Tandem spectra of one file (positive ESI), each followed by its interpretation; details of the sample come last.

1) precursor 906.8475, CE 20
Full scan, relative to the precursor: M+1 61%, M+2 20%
265.2527:4 "C18H33O+"
267.2663:2
577.5193:29 "C37H69O4+"
578.5225:16
605.5498:100 "C39H73O4+"
606.5541:43
607.5638:62 "C39H75O4+"
608.5698:22
609.5604:3
609.5888:2
633.5817:25 "C41H77O4+"
634.5844:10
635.5870:3
906.8492:25 "C57H112NO6+ precursor"
Annotation: triacylglycerol; TG 54:1; C57H108O6; [M+NH4]+. Only the total of carbons and double bonds is known. RT 10.1 min.

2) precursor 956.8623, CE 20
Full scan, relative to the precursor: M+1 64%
105.0309:4
109.1020:6 "C8H13+"
123.1155:3
135.1197:4
173.1340:3
233.2322:4
261.2069:6 "C14H29O4+"
261.2257:16
262.2284:6
263.2376:3
264.2141:3
266.2554:3
317.2453:6
323.3198:5
397.3627:3
508.4989:3
599.4641:15
599.5048:100 "C39H67O4+"
599.5976:6 "C38H79O4+"
600.4905:20
600.5158:28
601.4997:6
601.5241:7
657.5767:65
658.5779:34 "C42H76NO4+"
659.5983:47 "C43H79O4+"
660.5818:11
660.6055:12 "C43H80O4+•"
661.6119:86 "C43H81O4+"
662.6155:37
663.6287:16 "C43H83O4+"
922.8278:4
939.8432:12 "C61H111O6+"
940.8337:11 "C60H110NO6+"
941.8354:4
956.8562:81 "C61H114NO6+ precursor"
Annotation: Formula only (level 4): ion C61H114NO6+; adduct uncertain. RT 10.1 min.

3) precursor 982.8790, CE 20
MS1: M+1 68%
107.0814:3
111.1201:4
121.1004:4
133.1019:5 "C10H13+"
137.1457:5
149.1349:5
159.1171:4 "C12H15+"
161.1318:3
163.1498:3
259.2025:8
261.2246:21
262.2285:5
263.2350:7
282.0485:4
317.2438:3
335.2449:6
597.4872:96 "C39H65O4+"
598.4891:48
599.4878:7
685.5302:4
685.6161:81 "C45H81O4+"
685.8264:5
686.6007:30
686.6332:15 "C41H84NO6+"
687.6228:100
688.6308:51
689.6520:11
690.6293:4
947.8531:6
948.7869:10
948.8663:3
965.8543:32 "C63H113O6+"
966.8679:27
966.9178:4
967.8619:8
982.8690:75 "C63H116NO6+ precursor"
Annotation: [M+NH4]+ of TG 60:5, C63H112O6 (rule-based lipid annotation). RT 10.1 min.

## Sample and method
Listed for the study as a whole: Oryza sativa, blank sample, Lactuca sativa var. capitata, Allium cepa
Mass spectrometer: Waters Xevo G2 Q-Tof
Sample metadata: organism: Glycine max; tissue: seed; cultivar: Kurofune edamame
Project: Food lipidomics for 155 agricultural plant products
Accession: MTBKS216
